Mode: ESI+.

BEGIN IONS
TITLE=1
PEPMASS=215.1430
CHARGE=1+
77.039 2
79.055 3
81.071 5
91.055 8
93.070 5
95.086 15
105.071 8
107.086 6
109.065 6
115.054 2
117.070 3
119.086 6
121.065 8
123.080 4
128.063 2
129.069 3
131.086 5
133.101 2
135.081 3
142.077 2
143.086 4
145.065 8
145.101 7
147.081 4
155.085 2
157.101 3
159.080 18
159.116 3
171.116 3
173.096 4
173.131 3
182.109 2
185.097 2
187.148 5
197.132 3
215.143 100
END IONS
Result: Ion formula C15H19O+; adduct and structure open. (p = 1.00). It comes off at 9.3 min.
Fragment ions: 215.143 C15H19O+ (precursor); 197.132 C15H17+ (loss of H2O); 187.148 C14H19+ (loss of CO); 185.097 C13H13O+ (loss of C2H6); 182.109 C14H14+•; 173.096 C12H13O+ (loss of C3H6); 171.116 C13H15+ (loss of C2H4O); 159.080 C11H11O+ (loss of C4H8); 157.101 C12H13+ (loss of C3H6O); 155.085 C12H11+ (loss of C3H8O); 147.081 C10H11O+ (loss of C5H8); 145.101 C11H13+ (loss of C4H6O); 145.065 C10H9O+ (loss of C5H10); 143.086 C11H11+ (loss of C4H8O); 142.077 C11H10+•; 135.081 C9H11O+ (loss of C6H8); 133.101 C10H13+ (loss of C5H6O); 131.086 C10H11+ (loss of C5H8O); 129.069 C10H9+ (loss of C5H10O); 128.063 C10H8+•; 123.080 C8H11O+ (loss of C7H8); 121.065 C8H9O+ (loss of C7H10); 119.086 C9H11+ (loss of C6H8O); 117.070 C9H9+ (loss of C6H10O); 115.054 C9H7+; 109.065 C7H9O+; 107.086 C8H11+; 105.071 C8H9+; 95.086 C7H11+; 93.070 C7H9+; 91.055 C7H7+; 81.071 C6H9+; 79.055 C6H7+; 77.039 C6H5+

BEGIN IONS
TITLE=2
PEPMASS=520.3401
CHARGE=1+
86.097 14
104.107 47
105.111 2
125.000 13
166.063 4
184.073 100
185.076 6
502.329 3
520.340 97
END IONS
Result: Fragments are those of a lysophosphatidylcholine. Mass fits LPC 18:2, C26H50NO7P, as [M+H]+. Double-bond position and branching are not determined. It comes off at 9.3 min.
Fragment ions: 520.340 C26H51NO7P+ (precursor); 184.073 C5H15NO4P+; 125.000 C2H6O4P+; 104.107 C5H14NO+; 86.097 C5H12N+

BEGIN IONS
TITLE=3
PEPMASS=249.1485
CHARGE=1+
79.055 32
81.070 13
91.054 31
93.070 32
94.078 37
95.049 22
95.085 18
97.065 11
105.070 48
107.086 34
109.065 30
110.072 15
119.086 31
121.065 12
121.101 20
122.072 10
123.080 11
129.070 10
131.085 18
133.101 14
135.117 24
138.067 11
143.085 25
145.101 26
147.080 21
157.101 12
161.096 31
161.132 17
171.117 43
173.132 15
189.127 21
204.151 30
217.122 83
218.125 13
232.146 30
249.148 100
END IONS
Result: Ion formula C15H21O3+; adduct and structure open. (p = 1.00). It comes off at 9.3 min.
Fragment ions: 249.148 C15H21O3+ (precursor); 232.146 C15H20O2+•; 217.122 C14H17O2+ (loss of CH4O); 204.151 C14H20O+•; 189.127 C13H17O+ (loss of C2H4O2); 173.132 C13H17+ (loss of C2H4O3); 171.117 C13H15+ (loss of C2H6O3); 161.132 C12H17+ (loss of C3H4O3); 161.096 C11H13O+ (loss of C4H8O2); 157.101 C12H13+ (loss of C3H8O3); 147.080 C10H11O+; 145.101 C11H13+; 143.085 C11H11+; 138.067 C8H10O2+•; 135.117 C10H15+; 133.101 C10H13+; 131.085 C10H11+; 129.070 C10H9+; 123.080 C8H11O+; 122.072 C8H10O+•; 121.101 C9H13+; 121.065 C8H9O+; 119.086 C9H11+; 109.065 C7H9O+; 107.086 C8H11+; 105.070 C8H9+; 97.065 C6H9O+; 95.085 C7H11+; 95.049 C6H7O+; 93.070 C7H9+; 91.054 C7H7+; 81.070 C6H9+; 79.055 C6H7+

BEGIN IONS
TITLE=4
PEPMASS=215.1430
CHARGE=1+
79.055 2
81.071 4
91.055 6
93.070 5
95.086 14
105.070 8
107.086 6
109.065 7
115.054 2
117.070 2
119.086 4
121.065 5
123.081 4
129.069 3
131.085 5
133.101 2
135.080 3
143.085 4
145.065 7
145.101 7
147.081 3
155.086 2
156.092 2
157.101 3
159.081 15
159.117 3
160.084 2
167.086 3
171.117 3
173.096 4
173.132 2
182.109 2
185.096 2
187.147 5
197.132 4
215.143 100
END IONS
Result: Ion formula C15H19O+; adduct and structure open. (p = 1.00). It comes off at 9.3 min.
Fragment ions: 215.143 C15H19O+ (precursor); 197.132 C15H17+ (loss of H2O); 185.096 C13H13O+ (loss of C2H6); 182.109 C14H14+•; 173.096 C12H13O+ (loss of C3H6); 171.117 C13H15+ (loss of C2H4O); 167.086 C13H11+ (loss of C2H8O); 159.117 C12H15+ (loss of C3H4O); 159.081 C11H11O+ (loss of C4H8); 157.101 C12H13+ (loss of C3H6O); 155.086 C12H11+ (loss of C3H8O); 147.081 C10H11O+ (loss of C5H8); 145.101 C11H13+ (loss of C4H6O); 145.065 C10H9O+ (loss of C5H10); 143.085 C11H11+ (loss of C4H8O); 135.080 C9H11O+ (loss of C6H8); 133.101 C10H13+ (loss of C5H6O); 131.085 C10H11+ (loss of C5H8O); 129.069 C10H9+ (loss of C5H10O); 123.081 C8H11O+ (loss of C7H8); 121.065 C8H9O+ (loss of C7H10); 119.086 C9H11+ (loss of C6H8O); 117.070 C9H9+ (loss of C6H10O); 115.054 C9H7+; 109.065 C7H9O+; 107.086 C8H11+; 105.070 C8H9+; 95.086 C7H11+; 93.070 C7H9+; 91.055 C7H7+; 81.071 C6H9+; 79.055 C6H7+

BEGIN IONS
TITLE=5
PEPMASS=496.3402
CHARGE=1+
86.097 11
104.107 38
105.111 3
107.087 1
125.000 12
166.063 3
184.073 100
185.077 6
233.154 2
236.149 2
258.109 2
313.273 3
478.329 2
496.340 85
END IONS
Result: lysophosphatidylcholine; LPC 16:0; C24H50NO7P; [M+H]+. Branching and the place of the chain on the backbone are not determined. It comes off at 9.4 min.
Fragment ions: 496.340 C24H51NO7P+ (precursor); 184.073 C5H15NO4P+; 125.000 C2H6O4P+; 104.107 C5H14NO+; 86.097 C5H12N+

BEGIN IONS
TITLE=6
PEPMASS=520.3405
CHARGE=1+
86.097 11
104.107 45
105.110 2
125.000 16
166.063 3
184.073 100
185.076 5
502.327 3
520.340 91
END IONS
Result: [M+H]+ of LPC 18:2, C26H50NO7P (rule-based lipid annotation). It comes off at 9.4 min.
Fragment ions: 520.340 C26H51NO7P+ (precursor); 184.073 C5H15NO4P+; 125.000 C2H6O4P+; 104.107 C5H14NO+; 86.097 C5H12N+

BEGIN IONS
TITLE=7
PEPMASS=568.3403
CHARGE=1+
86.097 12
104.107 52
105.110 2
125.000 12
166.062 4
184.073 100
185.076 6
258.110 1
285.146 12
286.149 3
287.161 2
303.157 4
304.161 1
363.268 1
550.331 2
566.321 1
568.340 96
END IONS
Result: LPC 22:6, C30H50NO7P, [M+H]+; lysophosphatidylcholine by its class-specific fragments. It comes off at 9.4 min.
Fragment ions: 568.340 C30H51NO7P+ (precursor); 303.157 C11H28O7P+; 285.146 C11H26O6P+; 184.073 C5H15NO4P+; 166.062 C5H13NO3P+; 125.000 C2H6O4P+; 104.107 C5H14NO+; 86.097 C5H12N+

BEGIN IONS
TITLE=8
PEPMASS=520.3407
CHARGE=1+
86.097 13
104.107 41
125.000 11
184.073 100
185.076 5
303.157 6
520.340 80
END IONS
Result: LPC 18:2, C26H50NO7P, [M+H]+; lysophosphatidylcholine by its class-specific fragments. It comes off at 9.4 min.
Fragment ions: 520.340 C26H51NO7P+ (precursor); 303.157 C11H28O7P+; 184.073 C5H15NO4P+; 125.000 C2H6O4P+; 104.107 C5H14NO+; 86.097 C5H12N+

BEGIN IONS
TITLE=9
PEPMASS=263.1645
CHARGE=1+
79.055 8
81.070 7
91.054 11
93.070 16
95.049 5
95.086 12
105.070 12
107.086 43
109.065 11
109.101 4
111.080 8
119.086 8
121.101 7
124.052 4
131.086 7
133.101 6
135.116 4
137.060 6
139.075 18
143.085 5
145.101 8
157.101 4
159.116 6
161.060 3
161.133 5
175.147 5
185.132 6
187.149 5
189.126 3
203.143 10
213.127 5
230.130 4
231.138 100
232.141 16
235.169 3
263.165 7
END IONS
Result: Likely formula C16H22O3 ([M+H]+, ion C16H23O3+). (p = 0.93). It comes off at 9.4 min.
Fragment ions: 263.165 C16H23O3+ (precursor); 231.138 C15H19O2+ (loss of CH4O); 213.127 C15H17O+ (loss of CH6O2); 203.143 C14H19O+ (loss of C2H4O2); 187.149 C14H19+ (loss of C2H4O3); 185.132 C14H17+ (loss of C2H6O3); 161.133 C12H17+; 145.101 C11H13+; 143.085 C11H11+; 139.075 C8H11O2+; 137.060 C8H9O2+; 135.116 C10H15+; 133.101 C10H13+; 131.086 C10H11+; 121.101 C9H13+; 119.086 C9H11+; 111.080 C7H11O+; 109.065 C7H9O+; 107.086 C8H11+; 105.070 C8H9+; 95.086 C7H11+; 95.049 C6H7O+; 93.070 C7H9+; 91.054 C7H7+; 81.070 C6H9+; 79.055 C6H7+

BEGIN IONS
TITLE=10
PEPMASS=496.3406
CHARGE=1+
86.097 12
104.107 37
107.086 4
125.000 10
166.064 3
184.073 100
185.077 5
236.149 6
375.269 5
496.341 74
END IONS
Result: [M+H]+ of LPC 16:0, C24H50NO7P (rule-based lipid annotation). It comes off at 9.4 min.
Fragment ions: 496.341 C24H51NO7P+ (precursor); 184.073 C5H15NO4P+; 125.000 C2H6O4P+; 104.107 C5H14NO+; 86.097 C5H12N+

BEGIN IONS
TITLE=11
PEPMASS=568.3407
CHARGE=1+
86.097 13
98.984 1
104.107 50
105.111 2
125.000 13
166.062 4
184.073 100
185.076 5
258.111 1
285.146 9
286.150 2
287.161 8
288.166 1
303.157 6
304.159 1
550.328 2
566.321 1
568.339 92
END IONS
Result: lysophosphatidylcholine; LPC 22:6; C30H50NO7P; [M+H]+. It comes off at 9.4 min.
Fragment ions: 568.339 C30H51NO7P+ (precursor); 303.157 C11H28O7P+; 287.161 C11H28O6P+; 285.146 C11H26O6P+; 184.073 C5H15NO4P+; 166.062 C5H13NO3P+; 125.000 C2H6O4P+; 104.107 C5H14NO+; 86.097 C5H12N+

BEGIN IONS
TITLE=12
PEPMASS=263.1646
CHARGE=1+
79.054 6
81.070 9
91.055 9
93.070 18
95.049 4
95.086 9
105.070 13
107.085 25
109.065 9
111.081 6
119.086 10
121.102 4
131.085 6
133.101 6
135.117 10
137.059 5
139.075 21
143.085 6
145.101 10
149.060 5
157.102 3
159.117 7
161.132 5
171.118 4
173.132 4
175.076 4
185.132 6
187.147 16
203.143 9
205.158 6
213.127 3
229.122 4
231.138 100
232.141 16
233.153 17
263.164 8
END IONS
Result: Likely formula C16H22O3 ([M+H]+, ion C16H23O3+). (p = 0.93). It comes off at 9.4 min.
Fragment ions: 263.164 C16H23O3+ (precursor); 231.138 C15H19O2+ (loss of CH4O); 229.122 C15H17O2+ (loss of CH6O); 203.143 C14H19O+ (loss of C2H4O2); 185.132 C14H17+ (loss of C2H6O3); 173.132 C13H17+ (loss of C3H6O3); 171.118 C13H15+ (loss of C3H8O3); 161.132 C12H17+; 159.117 C12H15+; 149.060 C9H9O2+; 145.101 C11H13+; 143.085 C11H11+; 139.075 C8H11O2+; 137.059 C8H9O2+; 135.117 C10H15+; 133.101 C10H13+; 131.085 C10H11+; 121.102 C9H13+; 119.086 C9H11+; 111.081 C7H11O+; 109.065 C7H9O+; 107.085 C8H11+; 105.070 C8H9+; 95.086 C7H11+; 95.049 C6H7O+; 93.070 C7H9+; 91.055 C7H7+; 81.070 C6H9+; 79.054 C6H7+

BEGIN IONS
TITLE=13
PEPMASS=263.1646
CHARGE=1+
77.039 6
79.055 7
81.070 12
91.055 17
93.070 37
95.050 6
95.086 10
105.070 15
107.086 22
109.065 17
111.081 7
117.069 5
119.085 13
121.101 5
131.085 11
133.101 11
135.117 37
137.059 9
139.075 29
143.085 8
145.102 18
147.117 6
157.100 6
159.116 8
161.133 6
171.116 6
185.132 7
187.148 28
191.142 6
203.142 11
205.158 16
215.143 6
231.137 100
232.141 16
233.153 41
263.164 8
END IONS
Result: Likely formula C16H22O3 ([M+H]+, ion C16H23O3+). (p = 0.91). It comes off at 9.5 min.
Fragment ions: 263.164 C16H23O3+ (precursor); 231.137 C15H19O2+ (loss of CH4O); 215.143 C15H19O+ (loss of CH4O2); 205.158 C14H21O+ (loss of C2H2O2); 187.148 C14H19+ (loss of C2H4O3); 185.132 C14H17+ (loss of C2H6O3); 161.133 C12H17+; 147.117 C11H15+; 145.102 C11H13+; 143.085 C11H11+; 139.075 C8H11O2+; 137.059 C8H9O2+; 135.117 C10H15+; 133.101 C10H13+; 131.085 C10H11+; 121.101 C9H13+; 119.085 C9H11+; 117.069 C9H9+; 111.081 C7H11O+; 109.065 C7H9O+; 107.086 C8H11+; 105.070 C8H9+; 95.086 C7H11+; 95.050 C6H7O+; 93.070 C7H9+; 91.055 C7H7+; 81.070 C6H9+; 79.055 C6H7+; 77.039 C6H5+

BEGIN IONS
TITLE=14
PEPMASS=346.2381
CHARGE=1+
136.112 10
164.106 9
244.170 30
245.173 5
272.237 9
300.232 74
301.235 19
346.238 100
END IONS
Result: Likely formula C21H31NO3 ([M+H]+, ion C21H32NO3+). (p = 0.94). It comes off at 9.5 min.
Fragment ions: 346.238 C21H32NO3+ (precursor); 300.232 C20H30NO+ (loss of CH2O2); 272.237 C19H30N+ (loss of C2H2O3); 244.170 C16H22NO+; 136.112 C9H14N+

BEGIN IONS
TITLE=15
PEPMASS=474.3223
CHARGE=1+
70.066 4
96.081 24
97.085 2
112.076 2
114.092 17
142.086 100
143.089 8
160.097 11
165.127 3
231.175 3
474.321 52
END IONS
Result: Tentative composition C28H44NO5+. (p = 0.51). It comes off at 9.6 min.
Fragment ions: 474.321 C28H44NO5+ (precursor); 160.097 C7H14NO3+; 142.086 C7H12NO2+; 114.092 C6H12NO+; 96.081 C6H10N+; 70.066 C4H8N+

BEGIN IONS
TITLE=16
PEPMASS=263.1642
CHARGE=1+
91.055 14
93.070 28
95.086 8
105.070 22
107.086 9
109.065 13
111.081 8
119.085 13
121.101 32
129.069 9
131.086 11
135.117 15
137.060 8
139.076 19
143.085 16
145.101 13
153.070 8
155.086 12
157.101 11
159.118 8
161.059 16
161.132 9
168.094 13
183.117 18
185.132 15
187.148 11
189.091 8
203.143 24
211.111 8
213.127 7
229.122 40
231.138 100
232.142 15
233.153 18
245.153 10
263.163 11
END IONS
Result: Likely formula C16H22O3 ([M+H]+, ion C16H23O3+). (p = 0.93). It comes off at 9.7 min.
Fragment ions: 263.163 C16H23O3+ (precursor); 245.153 C16H21O2+ (loss of H2O); 233.153 C15H21O2+ (loss of CH2O); 231.138 C15H19O2+ (loss of CH4O); 229.122 C15H17O2+ (loss of CH6O); 213.127 C15H17O+ (loss of CH6O2); 211.111 C15H15O+ (loss of CH8O2); 203.143 C14H19O+ (loss of C2H4O2); 189.091 C12H13O2+ (loss of C4H10O); 187.148 C14H19+ (loss of C2H4O3); 183.117 C14H15+ (loss of C2H8O3); 168.094 C13H12+•; 161.132 C12H17+; 161.059 C10H9O2+; 159.118 C12H15+; 145.101 C11H13+; 143.085 C11H11+; 139.076 C8H11O2+; 137.060 C8H9O2+; 135.117 C10H15+; 131.086 C10H11+; 121.101 C9H13+; 119.085 C9H11+; 111.081 C7H11O+; 109.065 C7H9O+; 107.086 C8H11+; 105.070 C8H9+; 95.086 C7H11+; 93.070 C7H9+; 91.055 C7H7+

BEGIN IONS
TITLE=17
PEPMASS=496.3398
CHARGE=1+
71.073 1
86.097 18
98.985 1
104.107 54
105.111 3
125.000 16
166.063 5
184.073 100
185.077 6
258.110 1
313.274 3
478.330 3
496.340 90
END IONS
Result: LPC 16:0, C24H50NO7P, [M+H]+; lysophosphatidylcholine by its class-specific fragments. It comes off at 9.8 min.
Fragment ions: 496.340 C24H51NO7P+ (precursor); 184.073 C5H15NO4P+; 166.063 C5H13NO3P+; 125.000 C2H6O4P+; 104.107 C5H14NO+; 86.097 C5H12N+

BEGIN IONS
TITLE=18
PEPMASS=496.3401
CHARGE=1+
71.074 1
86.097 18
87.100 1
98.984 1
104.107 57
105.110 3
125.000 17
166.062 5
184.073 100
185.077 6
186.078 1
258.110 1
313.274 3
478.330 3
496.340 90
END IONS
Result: LPC 16:0, C24H50NO7P, [M+H]+; lysophosphatidylcholine by its class-specific fragments. Branching and the place of the chain on the backbone are not determined. It comes off at 9.9 min.
Fragment ions: 496.340 C24H51NO7P+ (precursor); 184.073 C5H15NO4P+; 166.062 C5H13NO3P+; 125.000 C2H6O4P+; 104.107 C5H14NO+; 86.097 C5H12N+

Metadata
Sample origin: Verongula (sponge)
Preparation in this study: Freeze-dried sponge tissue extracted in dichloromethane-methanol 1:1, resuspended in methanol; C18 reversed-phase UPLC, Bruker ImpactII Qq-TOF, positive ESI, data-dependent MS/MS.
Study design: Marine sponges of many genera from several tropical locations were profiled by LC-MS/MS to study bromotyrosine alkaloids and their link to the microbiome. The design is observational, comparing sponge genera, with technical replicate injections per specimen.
Extract: dichloromethane-methanol (1:1)
Material: frozen sponge tissue
Method: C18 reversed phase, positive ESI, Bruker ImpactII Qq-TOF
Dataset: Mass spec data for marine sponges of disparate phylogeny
